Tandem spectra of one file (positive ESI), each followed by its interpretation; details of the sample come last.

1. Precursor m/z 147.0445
top, > 60 % at m/z 147.0450 [precursor].
high, 25–60 % at m/z 118.0654	119.0501 [C8H7O+ (loss of CO)].
low, ≤ 5 % at m/z 101.0397 [C8H5+ (loss of CH2O2)]	115.0373	119.0858	120.0892	120.1514	129.0569	130.0830	135.0431.
Call: Composition C9H7O2+; not identified further. Confidence 0.99. It comes off at 1.3 min.

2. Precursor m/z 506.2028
top, > 60 % at m/z 207.0647 [C11H11O4+].
high, 25–60 % at m/z 175.0395 [C10H7O3+]	506.2008 [precursor].
mid, 5–25 % at m/z 121.0662	138.0909 [C8H12NO+]	208.0672	369.1200.
low, ≤ 5 % at m/z 147.0440	176.0430	179.0702	351.1053	422.1077	488.1970.
Call: C25H32NO10+; most likely C25H31NO10 as [M+H]+. No structure assigned. Confidence 0.96. It comes off at 2.2 min.
Structure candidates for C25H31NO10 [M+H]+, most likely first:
  COc1cc(C=CC(=O)OCC2OC(Oc3ccc(CCN)cc3)C(O)C(O)C2O)cc(OC)c1O (in silico) (0.19)
  not listed (0.81)

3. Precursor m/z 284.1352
top, > 60 % at m/z 145.0499 [C6H9O4+ (loss of C4H13NO4)]	163.0602 [C6H11O5+ (loss of C4H11NO3)].
high, 25–60 % at m/z 85.0284 [C4H5O2+ (loss of C6H17NO6)]	127.0399 [C6H7O3+ (loss of C4H15NO5)]	267.1077 [C10H19O8+ (loss of NH3)].
mid, 5–25 % at m/z 87.0452 [C4H7O2+ (loss of C6H15NO6)]	91.0394 [C3H7O3+ (loss of C7H15NO5)]	97.0281 [C5H5O2+ (loss of C5H17NO6)]	99.0450 [C5H7O2+ (loss of C5H15NO6)]	105.0550 [C4H9O3+ (loss of C6H13NO5)]	122.0826	144.1026	146.0541	164.0646	180.0872 [C6H14NO5+ (loss of C4H8O3)]	203.0245	208.9988.
low, ≤ 5 % at m/z 204.0651	231.0922	234.0561	239.0564	255.0139.
Call: Composition C10H22NO8+; not identified further. Confidence 0.99. It comes off at 0.4 min.

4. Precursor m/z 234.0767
top, > 60 % at m/z 234.0769 [precursor].
mid, 5–25 % at m/z 172.0764 [C11H10NO+ (loss of CH2O3)]	174.0559 [C10H8NO2+ (loss of C2H4O2)]	188.0715 [C11H10NO2+ (loss of CH2O2)]	190.0865 [C11H12NO2+ (loss of CO2)].
low, ≤ 5 % at m/z 115.0544 [C9H7+ (loss of C3H5NO4)]	116.0477	132.0819 [C9H10N+ (loss of C3H2O4)]	143.0724	144.0807 [C10H10N+ (loss of C2H2O4)]	145.0291 [C9H5O2+ (loss of C3H7NO2)]	145.0658 [C10H9O+ (loss of C2H3NO3)]	145.0808	157.9414	161.0764	162.0535	173.0787	175.0652	179.0525	189.0761	216.0276	229.9997.
Call: C12H12NO4+; most likely C12H11NO4 as [M+H]+. No structure assigned. Confidence 0.92. It comes off at 1.4 min.

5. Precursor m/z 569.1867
top, > 60 % at m/z 245.0814 [C14H13O4+].
mid, 5–25 % at m/z 191.0359	203.0345 [C11H7O4+]	246.0845	407.1342 [C20H23O9+ (loss of C6H10O5)].
low, ≤ 5 % at m/z 85.0285	145.0496	175.0378	217.0850	302.0678	408.1408	569.1820 [precursor].
Call: C26H33O14+; most likely C26H32O14 as [M+H]+. No structure assigned. Confidence 0.92. It comes off at 2.8 min.

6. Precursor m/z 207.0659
top, > 60 % at m/z 207.0659 [precursor].
high, 25–60 % at m/z 175.0393 [C10H7O3+ (loss of CH4O)].
mid, 5–25 % at m/z 119.0499 [C8H7O+ (loss of C3H4O3)]	147.0435 [C9H7O2+ (loss of C2H4O2)].
low, ≤ 5 % at m/z 91.0535 [C7H7+ (loss of C4H4O4)]	132.0202	133.0306	133.0640	149.0244 [C8H5O3+ (loss of C3H6O)]	157.0393	162.0328	174.7915	176.0412	177.0527	179.0696 [C10H11O3+ (loss of CO)]	202.9824.
Call: Composition C11H11O4+; not identified further. Confidence 1.00. It comes off at 2.8 min.

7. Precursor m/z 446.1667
top, > 60 % at m/z 152.0710 [C8H10NO2+].
high, 25–60 % at m/z 134.0600 [C8H8NO+].
mid, 5–25 % at m/z 135.0639	153.0734.
Call: C19H28NO11+; most likely C19H27NO11 as [M+H]+. No structure assigned. Confidence 0.97. It comes off at 2.2 min.
Structure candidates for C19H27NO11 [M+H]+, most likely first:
  Lucuminamide, NC(=O)C(OC1OC(COC2OCC(O)C(O)C2O)C(O)C(O)C1O)c1ccccc1 (0.07)
  CNc1ccccc1C(=O)OC1OC(COC2OCC(O)C(O)C2O)C(O)C(O)C1O (in silico) (0.05)
  CNc1ccccc1C(=O)OC1OC(COC2OCC(O)(CO)C2O)C(O)C(O)C1O (in silico) (0.03)
  not listed (0.85)

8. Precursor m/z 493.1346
top, > 60 % at m/z 245.0812 [C14H13O4+].
mid, 5–25 % at m/z 127.0394 [C6H7O3+]	145.0506 [C6H9O4+]	175.0392 [C10H7O3+]	203.0711 [C12H11O3+]	227.0696	246.0844	273.0788	287.0909 [C16H15O5+]	493.1329 [precursor].
low, ≤ 5 % at m/z 85.0289	105.0186	109.0281	159.0303	183.0659	187.0410	217.0865	229.0856 [C14H13O3+]	231.0500 [C9H11O7+]	329.0966.
Call: Composition C23H25O12+; not identified further. Confidence 0.99. It comes off at 2.9 min.

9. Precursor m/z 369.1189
top, > 60 % at m/z 207.0657 [C11H11O4+ (loss of C6H10O5)].
high, 25–60 % at m/z 175.0396 [C10H7O3+ (loss of C7H14O6)].
mid, 5–25 % at m/z 147.0451 [C9H7O2+]	208.0708	351.1078 [C17H19O8+ (loss of H2O)]	369.1197 [precursor].
low, ≤ 5 % at m/z 119.0508	176.0424.
Call: Composition C17H21O9+; not identified further. Confidence 1.00. It comes off at 2.8 min.

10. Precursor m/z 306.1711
top, > 60 % at m/z 243.1017 [C15H15O3+ (loss of C2H9NO)].
high, 25–60 % at m/z 306.1700 [precursor].
mid, 5–25 % at m/z 131.0507	189.0505	213.9762	245.1066	264.1383.
low, ≤ 5 % at m/z 113.0605 [C6H9O2+ (loss of C11H15NO2)]	115.0699	116.9818	129.0703 [C10H9+ (loss of C7H15NO4)]	146.0636	187.0341	196.1176	207.1435	233.1213	245.9769	256.0933	271.0825	273.2835	282.0167	298.0925.
Call: Composition C17H24NO4+; not identified further. Confidence 0.96. It comes off at 3.9 min.

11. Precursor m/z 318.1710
top, > 60 % at m/z 158.0611 [C10H8NO+ (loss of C8H16O3)].
high, 25–60 % at m/z 184.1119 [C13H14N+ (loss of C5H10O4)]	212.1066 [C14H14NO+ (loss of C4H10O3)]	228.1052	230.1179 [C14H16NO2+ (loss of C4H8O2)].
mid, 5–25 % at m/z 130.0646 [C9H8N+ (loss of C9H16O4)]	142.0636	154.0681	172.0800	186.0555 [C11H8NO2+ (loss of C7H16O2)]	197.0850	200.1084	210.0948	213.0912 [C14H13O2+ (loss of C4H11NO2)]	231.1204	254.1518	282.1499 [C18H20NO2+ (loss of 2 H2O)]	283.1538	300.1652	318.1676 [precursor].
low, ≤ 5 % at m/z 159.0650	174.0622.
Call: Composition C18H24NO4+; not identified further. Confidence 1.00. It comes off at 3.5 min.

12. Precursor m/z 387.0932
top, > 60 % at m/z 177.0557 [C10H9O3+].
high, 25–60 % at m/z 145.0286 [C9H5O2+].
mid, 5–25 % at m/z 178.0583	207.0683.
low, ≤ 5 % at m/z 117.0312	146.0348	147.0441 [C9H7O2+]	157.1001	175.0398	249.0784	267.0815.
Call: C16H19O11+; most likely C16H18O11 as [M+H]+. No structure assigned. Confidence 0.96. It comes off at 1.6 min.
Structure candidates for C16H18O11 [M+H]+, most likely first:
  O-Feruloylgalactaric acid, COc1cc(C=CC(=O)OC(C(=O)O)C(O)C(O)C(O)C(=O)O)ccc1O (0.30)
  not listed (0.70)

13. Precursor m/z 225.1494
top, > 60 % at m/z 207.1389 [C13H19O2+ (loss of H2O)]	225.1487 [precursor].
high, 25–60 % at m/z 179.1441 [C12H19O+ (loss of CH2O2)].
mid, 5–25 % at m/z 95.0853 [C7H11+ (loss of C6H10O3)]	111.0807 [C7H11O+ (loss of C6H10O2)]	123.0797	137.1326 [C10H17+ (loss of C3H4O3)]	147.0808 [C10H11O+ (loss of C3H10O2)]	147.1139	159.9665	161.1326 [C12H17+ (loss of CH2O2 + H2O)]	165.0941	184.9682	189.1270 [C13H17O+ (loss of 2 H2O)]	208.1408.
low, ≤ 5 % at m/z 105.0732	109.0997	119.0829	135.1154	151.1510	174.9806	207.1076.
Call: C13H21O3+; most likely C13H20O3 as [M+H]+. No structure assigned. Confidence 0.91. It comes off at 2.3 min.

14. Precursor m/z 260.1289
top, > 60 % at m/z 188.0715 [C11H10NO2+ (loss of C4H8O)]	260.1280 [precursor].
high, 25–60 % at m/z 242.1176 [C15H16NO2+ (loss of H2O)].
mid, 5–25 % at m/z 134.0601 [C8H8NO+ (loss of C7H10O2)]	160.0780	189.0578	189.0736	190.0628	200.0714 [C12H10NO2+ (loss of C3H8O)]	203.0693	217.0893	224.1053	227.0712	228.0751	229.0506	229.0876	230.0482	243.1166.
low, ≤ 5 % at m/z 146.0600 [C9H8NO+ (loss of C6H10O2)]	173.0611	202.0900	242.0845.
Call: C15H18NO3+; most likely C15H17NO3 as [M+H]+. No structure assigned. Class: Quinolines and derivatives. Confidence 0.92. It comes off at 2.3 min.
Structure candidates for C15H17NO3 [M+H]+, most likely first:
  Ribalinine, Cn1c2c(c(=O)c3ccccc31)CC(O)C(C)(C)O2 (0.38)
  Cn1c(=O)c2c(c3ccccc31)OC(C)(C)C(O)C2 (0.08)
  Cn1c2c(c(=O)c3ccccc31)CC(C(C)(C)O)O2 (0.05)
  Cn1c(=O)c2c(c3ccccc31)OC(C(C)(C)O)C2 (0.03)
  CC(O)CC1Cc2c(n(C)c3ccccc3c2=O)O1 (0.03)
  not listed (0.43)

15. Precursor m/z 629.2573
top, > 60 % at m/z 525.2477.
high, 25–60 % at m/z 526.2515	629.2580 [precursor].
mid, 5–25 % at m/z 361.2169 [C25H29O2+]	405.2059 [C26H29O4+]	423.2113	437.2286	465.2245 [C26H34NaO6+ (loss of C5H8O6)]	481.2552	483.2384 [C28H35O7+ (loss of C3H7NaO5)]	497.2572	525.1993 [C25H33O12+ (loss of C6H9Na)]	539.2650	567.2578 [C30H40NaO9+ (loss of CH2O3)]	568.2596	578.2317	608.2370	608.7372	609.2405	609.7419.
low, ≤ 5 % at m/z 355.1915 [C22H27O4+]	484.2391.
Call: C31H42NaO12+; most likely C31H42O12 as [M+Na]+. No structure assigned. Confidence 0.92. It comes off at 3.7 min.

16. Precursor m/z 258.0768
top, > 60 % at m/z 258.0768 [precursor].
mid, 5–25 % at m/z 243.0537 [C13H9NO4+•].
low, ≤ 5 % at m/z 187.0637 [C11H9NO2+•]	189.0571	214.0511	215.0592	216.0639	229.0506	230.0813 [C13H12NO3+ (loss of CO)]	244.0564.
Call: C14H12NO4+; most likely C14H11NO4 as [M+H]+. No structure assigned. Confidence 0.91. It comes off at 3.7 min.

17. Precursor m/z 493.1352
top, > 60 % at m/z 245.0813 [C14H13O4+].
mid, 5–25 % at m/z 105.0324	175.0395 [C10H7O3+]	224.1057 [C12H16O4+•]	227.0706 [C14H11O3+]	231.0525	242.1177	246.0870	287.0873	493.1375 [precursor].
low, ≤ 5 % at m/z 85.0290	119.0498	127.0361	145.0486	176.0475	177.0537	199.0772	203.0306	225.1088	229.1254	367.1927	413.1962.
Call: Composition C23H25O12+; not identified further. Confidence 0.98. It comes off at 3.1 min.

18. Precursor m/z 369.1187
top, > 60 % at m/z 207.0655 [C11H11O4+ (loss of C6H10O5)].
high, 25–60 % at m/z 175.0383.
mid, 5–25 % at m/z 147.0445 [C9H7O2+]	176.0413	208.0716	351.1122	369.1189 [precursor].
low, ≤ 5 % at m/z 81.0346	106.0472	109.0283	119.0475	149.0069	177.0170	203.0344	231.1081	265.1145	291.1049	303.0929	309.0959	316.1143	323.0657	352.0829.
Call: C17H21O9+; most likely C17H20O9 as [M+H]+. No structure assigned. Confidence 0.97. It comes off at 2.8 min.

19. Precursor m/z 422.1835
top, > 60 % at m/z 242.1179 [C15H16NO2+ (loss of C6H12O6)]	422.1826 [precursor].
high, 25–60 % at m/z 188.0731	260.1298.
mid, 5–25 % at m/z 200.0717 [C12H10NO2+]	243.1198	261.1278 [C19H17O+ (loss of C2H11NO7)]	409.1166.
low, ≤ 5 % at m/z 128.0680	176.0708 [C10H10NO2+]	179.0713	188.0423	189.0773	200.1100	202.0562	203.0654	224.1046	246.0792	363.0846	372.0883	375.0297	400.1115.
Call: C21H28NO8+; most likely C21H27NO8 as [M+H]+. No structure assigned. Confidence 0.94. It comes off at 2.5 min.

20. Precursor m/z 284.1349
top, > 60 % at m/z 145.0494 [C6H9O4+ (loss of C4H13NO4)]	163.0607 [C6H11O5+ (loss of C4H11NO3)].
high, 25–60 % at m/z 85.0284 [C4H5O2+ (loss of C6H17NO6)]	267.1080 [C10H19O8+ (loss of NH3)].
mid, 5–25 % at m/z 91.0385 [C3H7O3+ (loss of C7H15NO5)]	97.0288 [C5H5O2+ (loss of C5H17NO6)]	105.0552 [C4H9O3+ (loss of C6H13NO5)]	109.0291 [C6H5O2+ (loss of C4H17NO6)]	122.0810	127.0388 [C6H7O3+ (loss of C4H15NO5)]	152.0583	161.0137	180.0870 [C6H14NO5+ (loss of C4H8O3)]	203.0220	221.0370	263.0468	284.1364 [precursor].
low, ≤ 5 % at m/z 86.0312	87.0434	143.0006	146.0535	234.0585.
Call: C10H22NO8+; most likely C10H18O8 as [M+NH4]+. No structure assigned. Confidence 0.99. It comes off at 0.6 min.

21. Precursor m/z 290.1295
top, > 60 % at m/z 290.1294 [precursor].
high, 25–60 % at m/z 130.0651 [C9H8N+ (loss of C9H8N2O)]	233.1082 [C16H13N2+ (loss of C2H3NO)].
mid, 5–25 % at m/z 161.0709 [C9H9N2O+ (loss of C9H7N)].
low, ≤ 5 % at m/z 120.0433	131.0689	144.0437 [C9H6NO+ (loss of C9H10N2)]	159.0546	171.0921	197.0726	198.0816	204.0813 [C15H10N+ (loss of C3H6N2O)]	206.0979	217.0907	219.0950	231.0927 [C16H11N2+ (loss of C2H5NO)]	232.0995	234.1116	247.0862 [C16H11N2O+ (loss of C2H5N)]	259.0848	262.1351	275.1032.
Call: C18H16N3O+; most likely C18H15N3O as [M+H]+. No structure assigned. Confidence 0.91. It comes off at 3.8 min.

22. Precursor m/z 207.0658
top, > 60 % at m/z 207.0657 [precursor].
high, 25–60 % at m/z 175.0394 [C10H7O3+ (loss of CH4O)].
mid, 5–25 % at m/z 119.0496 [C8H7O+ (loss of C3H4O3)]	147.0446 [C9H7O2+ (loss of C2H4O2)].
low, ≤ 5 % at m/z 91.0541 [C7H7+ (loss of C4H4O4)]	120.0555	129.0322	132.0207	148.0454	149.0233 [C8H5O3+ (loss of C3H6O)]	157.0387	164.0497	176.0444	179.0701 [C10H11O3+ (loss of CO)].
Call: Composition C11H11O4+; not identified further. Confidence 1.00. It comes off at 2.8 min.

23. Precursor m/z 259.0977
top, > 60 % at m/z 259.0969 [precursor].
mid, 5–25 % at m/z 189.0555 [C11H9O3+ (loss of C4H6O)]	205.0507 [C11H9O4+ (loss of C4H6)]	217.0507 [C12H9O4+ (loss of C3H6)]	227.0724	229.0508 [C13H9O4+ (loss of C2H6)].
low, ≤ 5 % at m/z 98.9709	121.0250	147.0381	177.0002	177.0578	199.1119	200.0839 [C13H12O2+•]	202.0241	202.0908	203.0690	228.0884	229.0113	230.0570	243.0683	243.1200	244.0565.
Call: Composition C15H15O4+; not identified further. Confidence 0.97. It comes off at 1.7 min.
Structure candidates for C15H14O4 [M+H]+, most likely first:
  5-Methoxyseselin, COc1cc2c(c3oc(=O)ccc13)C=CC(C)(C)O2 (0.07)
  Ptaeroxylin, CC1=CCc2c(cc3oc(C)cc(=O)c3c2O)OC1 (0.06)
  Xanthoxyletin, COc1c2c(cc3oc(=O)ccc13)OC(C)(C)C=C2 (0.06)
  not listed (0.81)

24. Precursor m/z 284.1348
top, > 60 % at m/z 145.0504 [C6H9O4+ (loss of C4H13NO4)].
high, 25–60 % at m/z 85.0288 [C4H5O2+ (loss of C6H17NO6)]	127.0397 [C6H7O3+ (loss of C4H15NO5)]	163.0605 [C6H11O5+ (loss of C4H11NO3)].
mid, 5–25 % at m/z 91.0415	97.0264	105.0558 [C4H9O3+ (loss of C6H13NO5)]	144.1015	180.0872 [C6H14NO5+ (loss of C4H8O3)]	267.1083 [C10H19O8+ (loss of NH3)]	268.1161	284.1309.
low, ≤ 5 % at m/z 86.0326	115.0414	124.9918	146.0541	146.1547	185.0807	209.0804	221.0278	231.0864 [C10H15O6+ (loss of 2 H2O + NH3)]	249.0649.
Call: C10H22NO8+; most likely C10H18O8 as [M+NH4]+. No structure assigned. Confidence 0.96. It comes off at 0.4 min.

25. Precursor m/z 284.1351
top, > 60 % at m/z 145.0499 [C6H9O4+ (loss of C4H13NO4)]	163.0608 [C6H11O5+ (loss of C4H11NO3)].
high, 25–60 % at m/z 85.0281 [C4H5O2+ (loss of C6H17NO6)]	127.0398 [C6H7O3+ (loss of C4H15NO5)]	267.1108.
mid, 5–25 % at m/z 91.0392 [C3H7O3+ (loss of C7H15NO5)]	97.0275	105.0546 [C4H9O3+ (loss of C6H13NO5)]	146.0541	152.0574	161.0135	179.0264	180.0877 [C6H14NO5+ (loss of C4H8O3)]	203.0237	221.0369	263.0490	268.1114	284.1335 [precursor].
low, ≤ 5 % at m/z 86.0324	143.0029	164.0655	221.0988.
Call: C10H22NO8+; most likely C10H18O8 as [M+NH4]+. No structure assigned. Confidence 0.99. It comes off at 0.6 min.

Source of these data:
Organism: Citrus sinensis
Acquired on: maXis 4G
Preparation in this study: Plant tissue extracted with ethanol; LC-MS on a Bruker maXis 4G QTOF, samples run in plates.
Strain: Hamlin
Hlb disease rating: 3
Genotype: rootstock: Swingle
Material: Roots
Project: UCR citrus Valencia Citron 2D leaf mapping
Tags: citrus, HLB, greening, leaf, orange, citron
